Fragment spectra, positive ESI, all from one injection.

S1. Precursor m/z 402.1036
{"mz_values": [201.0547, 195.0483, 194.0450, 166.0501, 110.0602], "intensity_values": [5, 13, 100, 35, 8], "label": ["C12H9O3+", "", "C9H8NO4+", "C8H8NO3+", "C6H8NO+"]}
What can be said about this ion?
C16H20NO11+; most likely C16H19NO11 as [M+H]+. No structure assigned. tR 146 s.

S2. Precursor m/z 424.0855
{"mz_values": [424.0897, 395.0689, 377.0242, 259.0419, 244.0989, 231.0513, 227.1317, 224.0556, 216.1046, 213.0374, 181.1249, 180.0433, 169.0879, 169.0497, 166.0512, 163.1141, 138.0560, 136.0523, 126.0676, 124.0517, 86.0971, 85.0292], "intensity_values": [7, 19, 6, 32, 8, 16, 25, 75, 8, 100, 6, 36, 6, 15, 6, 8, 11, 7, 16, 5, 7, 7], "label": ["C16H19NNaO11+ precursor", "", "", "C8H12NaO8+", "", "C9H11O7+", "", "C10H10NO5+", "", "C7H10NaO6+", "", "", "", "C8H9O4+", "", "", "C7H8NO2+", "", "", "", "C5H12N+", "C4H5O2+"]}
Best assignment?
C16H19NNaO11+; most likely C16H19NO11 as [M+Na]+. No structure assigned. This ion alone may not settle the call. tR 147 s.

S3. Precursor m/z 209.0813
{"mz_values": [209.0812, 192.1048, 181.0888, 177.0550, 168.0551, 167.0559, 153.0932, 150.0638, 149.0599, 143.9970, 125.9863, 125.0598, 121.0649, 111.0442, 106.0415, 103.0544, 102.9704, 95.0493, 93.0700, 93.0335, 91.0544, 84.9599], "intensity_values": [10, 10, 20, 31, 9, 20, 20, 11, 100, 29, 10, 17, 59, 11, 52, 10, 17, 12, 17, 25, 20, 74], "label": ["C11H13O4+ precursor", "", "", "C10H9O3+ loss of CH4O", "", "", "", "", "C9H9O2+ loss of C2H4O2", "", "", "C7H9O2+ loss of C4H4O2", "C8H9O+ loss of C3H4O3", "C6H7O2+ loss of C5H6O2", "C7H6O+•", "C8H7+", "", "C6H7O+", "C7H9+", "C6H5O+", "C7H7+", ""]}
Annotation?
The ion is C11H13O4+. tR 151 s.

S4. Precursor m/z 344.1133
{"mz_values": [164.0426, 163.0392, 147.0442, 145.0286, 135.0441], "intensity_values": [11, 100, 12, 7, 5], "label": ["", "C9H7O3+", "C9H7O2+", "C9H5O2+", "C8H7O2+"]}
Annotation?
The ion is C18H18NO6+. tR 152 s.

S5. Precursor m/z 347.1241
{"mz_values": [288.1056, 287.1023, 260.0956, 259.1076, 256.0825, 255.0764, 228.0873, 227.0817], "intensity_values": [20, 100, 9, 12, 6, 14, 5, 15], "label": ["", "C15H15N2O4+ loss of C2H4O2", "", "C14H15N2O3+ loss of C3H4O3", "", "C14H11N2O3+ loss of C3H8O3", "", "C13H11N2O2+"]}
Which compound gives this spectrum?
C17H19N2O6+; most likely C17H18N2O6 as [M+H]+. No structure assigned. tR 152 s.

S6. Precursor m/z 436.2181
{"mz_values": [377.0187, 324.2241, 303.0497, 291.0025, 290.0023, 261.0389, 166.0500, 147.0443, 145.0498, 138.0550, 135.1168, 127.0391, 119.0505, 110.0614, 109.0297, 107.0857, 105.0184, 97.0287, 95.0866, 93.0700, 91.0551, 85.0286], "intensity_values": [34, 17, 33, 16, 17, 18, 73, 59, 27, 59, 66, 44, 15, 15, 20, 100, 53, 41, 21, 77, 16, 61], "label": ["", "", "", "", "", "", "C8H8NO3+", "C9H7O2+", "C6H9O4+", "", "C10H15+", "C6H7O3+", "", "", "", "C8H11+", "C3H5O4+", "C5H5O2+", "C7H11+", "C7H9+", "C7H7+", "C4H5O2+"]}
What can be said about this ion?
The ion is C19H34NO10+. Likely class: Prenol lipids. tR 153 s.

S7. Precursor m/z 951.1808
{"mz_values": [488.0880, 487.0849, 325.0311, 324.0240, 185.0449], "intensity_values": [26, 100, 12, 4, 7], "label": ["", "", "C15H10NaO7+", "", "C8H9O5+"]}
Which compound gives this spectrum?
The ion is C42H40NaO24+. Likely class: Flavonoids. tR 155 s.

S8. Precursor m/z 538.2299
{"mz_values": [341.1440, 323.1278, 312.1305, 311.1273, 291.1054, 280.1099, 279.1014, 252.1145, 251.1068, 247.0791, 235.1005, 219.0838, 205.0891, 199.0777, 187.0755, 176.0793, 175.0755, 166.0500, 161.0621, 138.0640, 138.0559, 137.0598], "intensity_values": [5, 10, 11, 50, 8, 8, 31, 5, 26, 6, 6, 8, 6, 5, 28, 9, 55, 21, 18, 9, 4, 100], "label": ["C13H25O10+", "", "", "C19H19O4+", "", "", "C18H15O3+", "", "C17H15O2+", "", "", "", "", "", "C12H11O2+", "", "C11H11O2+", "C8H8NO3+", "", "", "", "C8H9O2+"]}
What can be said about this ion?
The ion is C26H36NO11+. Likely class: 2-arylbenzofuran flavonoids. tR 158 s.

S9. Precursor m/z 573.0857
{"mz_values": [573.0856, 530.0994, 529.0955, 488.0901, 487.0840, 408.0907, 326.0353, 325.0315, 324.0238, 271.0422, 227.0529, 185.0427, 167.0314], "intensity_values": [100, 7, 22, 2, 8, 4, 8, 41, 20, 16, 7, 3, 2], "label": ["C24H22NaO15+ precursor", "", "C23H22NaO13+ loss of CO2", "", "C21H20NaO12+ loss of C3H2O3", "", "", "C15H10NaO7+", "C15H9NaO7+•", "C9H12NaO8+", "C8H12NaO6+", "C6H10NaO5+", "C6H8NaO4+"]}
Annotation?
Level 3: C24H22O15 | [M+Na]+ | Quercetin 3-O-malonylglucoside or isomer | c12cc(O)cc(O)c1c(=O)c(OC1OC(COC(=O)CC(=O)O)C(O)C(O)C1O)c(-c1ccc(O)c(O)c1)o2. (Flavonoids). tR 160 s.

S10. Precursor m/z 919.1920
{"mz_values": [472.0933, 471.0901, 309.0362, 308.0287, 185.0421], "intensity_values": [25, 100, 12, 5, 6], "label": ["", "", "C15H10NaO6+", "", "C6H10NaO5+"]}
Which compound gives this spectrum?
The ion is C42H40NaO22+. Likely class: Flavonoids. tR 164 s.

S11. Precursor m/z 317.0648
{"mz_values": [317.0652, 303.0453, 302.0417, 300.0913, 286.0473, 285.0388, 274.0514, 273.0993, 273.0392, 272.0913, 257.0449, 246.0543, 245.0443, 229.0538, 165.0203, 163.0393, 153.0184, 151.0404, 139.0409, 102.0920, 86.0974, 84.9606], "intensity_values": [100, 3, 16, 1, 1, 5, 3, 1, 2, 9, 2, 1, 2, 1, 1, 2, 3, 1, 1, 1, 1, 1], "label": ["C16H13O7+ precursor", "", "C15H10O7+•", "", "", "C15H9O6+ loss of CH4O", "", "", "C14H9O6+ loss of C2H4O", "", "C14H9O5+ loss of C2H4O2", "", "C13H9O5+ loss of C3H4O2", "", "", "C9H7O3+", "C7H5O4+", "", "", "", "", ""]}
What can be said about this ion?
The ion is C16H13O7+. Likely class: Flavonoids. tR 165 s.

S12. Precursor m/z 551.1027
{"mz_values": [304.0527, 303.0494, 179.0486, 127.0390, 97.0285, 85.0286], "intensity_values": [19, 100, 4, 7, 5, 6], "label": ["", "C15H11O7+", "C13H7O+", "C6H7O3+", "C5H5O2+", "C4H5O2+"]}
What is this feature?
C24H23O15+; most likely C24H22O15 as [M+H]+. No structure assigned. Likely class: Flavonoids. tR 166 s.

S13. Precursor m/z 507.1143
{"mz_values": [332.0847, 331.0811, 315.0500, 304.0529, 303.0494, 303.0174, 187.0604, 127.0392, 109.0285, 85.0288, 81.0336], "intensity_values": [17, 76, 5, 18, 100, 5, 7, 6, 8, 4, 8], "label": ["", "", "", "", "C15H11O7+", "", "C8H11O5+", "C6H7O3+", "C6H5O2+", "C4H5O2+", "C5H5O+"]}
Which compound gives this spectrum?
C23H22O13, [M+H]+: Quercetin-3-O-glucosyl-6''-acetate or an isomer (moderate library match). CC(=O)OCC1OC(Oc2c(-c3ccc(O)c(O)c3)oc3cc(O)cc(O)c3c2=O)C(O)C(O)C1O. (Phenylpropanoids and polyketides > Flavonoids). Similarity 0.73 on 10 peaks. tR 168 s.

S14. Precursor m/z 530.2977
{"mz_values": [302.1535, 284.1431, 230.1618, 229.1548, 183.1519, 155.0816, 140.0702, 127.0866, 120.0810], "intensity_values": [5, 4, 11, 100, 4, 31, 4, 23, 11], "label": ["", "C21H18N+", "C9H20N5O2+", "C11H21N2O3+", "", "C7H11N2O2+", "C7H10NO2+", "C6H11N2O+", "C8H10N+"]}
Annotation?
C27H40N5O6+; most likely C27H39N5O6 as [M+H]+. No structure assigned. Likely class: Polypeptides. tR 170 s.
Possible structures for C27H39N5O6 [M+H]+ (probability): CCC(C)C(NC(=O)C1CCCN1C(=O)C(Cc1ccccc1)NC(=O)C1CCCN1C(=O)CN)C(=O)O: 49% | CC(C)CC(NC(=O)C1CCCN1C(=O)C(Cc1ccccc1)NC(=O)C1CCCN1C(=O)CN)C(=O)O: 21% | none of these: 30%

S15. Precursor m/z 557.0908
{"mz_values": [557.0904, 514.1038, 513.1005, 472.0921, 471.0900, 310.0393, 309.0360, 309.0019, 308.0285, 271.0422, 227.0527, 185.0418, 167.0340], "intensity_values": [100, 8, 25, 2, 10, 8, 42, 2, 19, 13, 7, 3, 2], "label": ["C24H22NaO14+ precursor", "", "C23H22NaO12+ loss of CO2", "", "C21H20NaO11+ loss of C3H2O3", "", "C15H10NaO6+", "", "C15H9NaO6+•", "C9H12NaO8+", "C8H12NaO6+", "C6H10NaO5+", "C8H7O4+"]}
Which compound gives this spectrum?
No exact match. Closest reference: Quercetin 3-O-malonylglucoside, O=C(O)CC(=O)OCC1OC(Oc2c(-c3ccc(O)c(O)c3)oc3cc(O)cc(O)c3c2=O)C(O)C(O)C1O ([M+Na]+ 573.0851), shifted by -15.9949 (-O). Likely C24H22O14, observed as [M+Na]+. Probably one oxygen fewer (a deoxy form); the site is not known. The scaffold is a hypothesis. tR 172 s.

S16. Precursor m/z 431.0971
{"mz_values": [414.0897, 413.0868, 396.0800, 395.0762, 369.0671, 368.0861, 367.0818, 353.0654, 349.0708, 340.0960, 339.0927, 339.0536, 329.0653, 327.0553, 325.0701, 323.0551, 313.0698, 311.0545, 300.0580, 299.0544, 297.0751, 287.0548], "intensity_values": [13, 35, 14, 46, 9, 8, 33, 15, 6, 6, 21, 7, 26, 6, 24, 17, 12, 15, 22, 100, 5, 16], "label": ["", "C21H17O9+ loss of H2O", "", "C21H15O8+ loss of 2 H2O", "", "", "C20H15O7+ loss of CH2O2 + H2O", "C19H13O7+ loss of C2H6O3", "C20H13O6+ loss of CH6O4", "", "", "", "C17H13O7+", "", "C18H13O6+", "C18H11O6+", "C17H13O6+", "C17H11O6+", "", "C16H11O6+", "C17H13O5+", "C15H11O6+"]}
What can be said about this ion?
The ion is C21H19O10+. Likely class: Flavonoids. tR 173 s.

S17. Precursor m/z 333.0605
{"mz_values": [274.0428, 273.0392, 137.0235], "intensity_values": [20, 100, 30], "label": ["", "C14H9O6+ loss of C2H4O2", "C7H5O3+"]}
Best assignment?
C16H13O8+; most likely C16H12O8 as [M+H]+. No structure assigned. tR 175 s.
Possible structures for C16H12O8 [M+H]+ (probability): COC(=O)C12Oc3cccc(O)c3C(=O)C1=C(O)OC=C(C)C2=O: 13% | COC1(C(=O)c2ccc(O)c(O)c2)Oc2cc(O)cc(O)c2C1=O: 4% | Xanthepinone, COC(=O)C1(O)C(=O)C(C)=COc2oc3cccc(O)c3c(=O)c21: 3% | none of these: 80%

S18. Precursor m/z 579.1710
{"mz_values": [433.1128, 416.1059, 415.1025, 398.0953, 397.0920, 380.0848, 379.0814, 353.0642, 352.0898, 351.0865, 337.0703, 323.0916, 313.0699, 311.0548, 309.0748, 307.0593, 297.0750, 295.0597, 284.0631, 283.0597, 271.0598, 85.0285], "intensity_values": [21, 23, 82, 28, 100, 21, 77, 11, 10, 39, 17, 17, 23, 10, 19, 15, 9, 14, 18, 92, 16, 28], "label": ["C21H21O10+", "", "C21H19O9+", "", "C21H17O8+", "", "", "", "", "C20H15O6+", "C19H13O6+", "C19H15O5+", "C17H13O6+", "", "C18H13O5+", "C18H11O5+", "C17H13O5+", "C17H11O5+", "", "C16H11O5+", "C15H11O5+", "C4H5O2+"]}
What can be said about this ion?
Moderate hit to isovitexin 2''-O-rhamnoside, CC1OC(OC2C(c3c(O)cc4oc(-c5ccc(O)cc5)cc(=O)c4c3O)OC(CO)C(O)C2O)C(O)C(O)C1O; C27H30O14 as [M+H]+. The formula is firmer than the structure. Ambiguous: Vitexin-2''-O-rhamnoside (CC1OC(OC2C(c3c(O)cc(O)c4c(=O)cc(-c5ccc(O)cc5)oc34)OC(CO)C(O)C2O)C(O)C(O)C1O) fits too. Compound class: Phenylpropanoids and polyketides / Flavonoids. tR 176 s.

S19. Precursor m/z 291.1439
{"mz_values": [247.0885, 229.0742, 187.1328, 169.1231, 152.1172, 151.1118, 142.1326, 141.1273, 133.1011, 124.1218, 123.1169, 109.1013, 109.0661, 107.0866, 105.0710, 95.0865, 93.0708, 91.0545, 87.0078, 85.0657, 84.9598, 81.0701], "intensity_values": [8, 13, 13, 11, 8, 53, 7, 36, 25, 10, 100, 13, 11, 9, 8, 10, 9, 12, 13, 9, 13, 83], "label": ["", "", "C10H19O3+", "C10H17O2+", "", "C10H15O+", "", "C9H17O+", "C10H13+", "", "C9H15+", "C8H13+", "", "", "", "C7H11+", "C7H9+", "C7H7+", "C3H3O3+", "C5H9O+", "", "C6H9+"]}
What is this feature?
C13H23O7+; most likely C13H22O7 as [M+H]+. No structure assigned. tR 176 s.

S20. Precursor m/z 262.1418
{"mz_values": [262.1413, 228.1319, 227.1281, 209.1176, 192.1128, 191.1068, 182.1284, 181.1226, 173.0984, 163.1119, 153.1291, 145.1029, 135.1185, 121.1019, 111.0816, 111.0441, 109.1017, 90.9767], "intensity_values": [69, 17, 100, 19, 10, 66, 7, 49, 9, 39, 10, 10, 9, 6, 7, 33, 12, 17], "label": ["C13H21NNaO3+ precursor", "", "", "C12H17O3+ loss of CH4NNa", "", "C12H15O2+ loss of CH6NNaO", "", "C11H17O2+ loss of C2H4NNaO", "", "C11H15O+ loss of C2H6NNaO2", "", "", "", "C9H13+", "", "C6H7O2+", "C8H13+", ""]}
What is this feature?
The ion is C13H21NNaO3+. This ion alone may not settle the call. tR 179 s.

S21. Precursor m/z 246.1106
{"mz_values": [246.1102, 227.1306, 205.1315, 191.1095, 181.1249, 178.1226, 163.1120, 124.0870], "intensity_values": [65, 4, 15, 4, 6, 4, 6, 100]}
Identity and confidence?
Not annotated. tR 180 s.

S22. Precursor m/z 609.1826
{"mz_values": [463.1232, 446.1169, 445.1129, 431.0974, 428.1056, 427.1024, 413.0868, 410.0955, 409.0919, 396.0794, 395.0763, 381.0970, 367.0814, 343.0814, 339.0867, 329.0650, 325.0697, 315.0490, 314.0734, 313.0699, 299.0543, 85.0285], "intensity_values": [25, 23, 74, 32, 28, 100, 51, 20, 67, 26, 97, 32, 61, 18, 44, 18, 18, 62, 16, 80, 63, 36], "label": ["C22H23O11+", "", "C22H21O10+", "C21H19O10+", "", "C22H19O9+", "C21H17O9+", "", "", "", "", "C21H17O7+", "C20H15O7+", "C18H15O7+", "C19H15O6+", "C17H13O7+", "C18H13O6+", "C16H11O7+", "", "C17H13O6+", "C16H11O6+", "C4H5O2+"]}
Best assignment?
C28H33O15+; most likely C28H32O15 as [M+H]+. No structure assigned. tR 180 s.

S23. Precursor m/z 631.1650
{"mz_values": [631.1641, 613.1628, 599.1497, 469.0456, 468.1049, 467.0966, 454.0905, 453.0822, 449.0933, 441.0596, 435.0764, 429.0597, 412.0482, 367.2762, 363.0523, 335.0555, 333.0385, 321.0421, 140.0698, 127.0401, 117.0924, 85.0292], "intensity_values": [100, 6, 23, 5, 8, 38, 16, 26, 17, 18, 7, 6, 6, 17, 5, 5, 6, 9, 7, 5, 22, 6], "label": ["C28H32NaO15+ precursor", "", "", "", "C22H21NaO10+•", "C22H20NaO10+", "", "C21H18NaO10+", "", "", "", "", "", "", "C11H16NaO12+", "C19H11O6+", "", "C9H14NaO11+", "", "", "", "C4H5O2+"]}
Which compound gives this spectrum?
C28H32NaO15+; most likely C28H32O15 as [M+Na]+. No structure assigned. tR 181 s.

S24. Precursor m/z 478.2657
{"mz_values": [447.3576, 231.0536, 214.1907, 213.1849, 213.0430, 196.1811, 195.1745, 177.1665, 145.0514, 139.1118, 137.1341, 127.0391, 125.0974, 111.1171, 109.0285, 107.0869, 105.0182, 99.0448, 97.1021, 97.0295, 87.0078, 85.0294], "intensity_values": [22, 21, 9, 58, 21, 20, 98, 63, 29, 65, 13, 92, 16, 38, 60, 15, 100, 12, 9, 43, 34, 88], "label": ["", "C12H9NO4+•", "", "C13H25O2+", "C12H7NO3+•", "", "C13H23O+", "", "", "C9H15O+", "", "C6H7O3+", "", "C8H15+", "C6H5O2+", "", "C3H5O4+", "C5H7O2+", "C7H13+", "", "C3H3O3+", "C4H5O2+"]}
What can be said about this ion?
The ion is C22H40NO10+. tR 182 s.

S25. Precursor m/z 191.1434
{"mz_values": [191.1431, 173.1327, 167.9772, 149.1326, 147.1170, 139.9821, 135.0804, 133.1013, 133.0650, 131.0855, 128.0194, 123.0805, 121.1012, 119.0856, 109.1012, 109.0648, 107.0856, 105.9630, 105.0699, 97.0648, 93.0698, 85.0649], "intensity_values": [100, 57, 23, 17, 28, 15, 28, 28, 15, 37, 16, 44, 62, 10, 57, 14, 59, 10, 27, 11, 13, 19], "label": ["C13H19O+ precursor", "C13H17+ loss of H2O", "", "C11H17+ loss of C2H2O", "C11H15+ loss of C2H4O", "", "C9H11O+ loss of C4H8", "C10H13+ loss of C3H6O", "C9H9O+ loss of C4H10", "C10H11+ loss of C3H8O", "", "C8H11O+ loss of C5H8", "C9H13+ loss of C4H6O", "C9H11+ loss of C4H8O", "C8H13+ loss of C5H6O", "C7H9O+ loss of C6H10", "C8H11+ loss of C5H8O", "", "C8H9+ loss of C5H10O", "C6H9O+ loss of C7H10", "C7H9+ loss of C6H10O", "C5H9O+"]}
Annotation?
The ion is C13H19O+. tR 192 s.

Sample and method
Species: Zea mays
MS platform: Q-Exactive
Preparation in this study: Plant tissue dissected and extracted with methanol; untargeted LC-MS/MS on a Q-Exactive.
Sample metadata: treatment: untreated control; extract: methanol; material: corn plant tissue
Title: Corn-Bacillus Interaction V
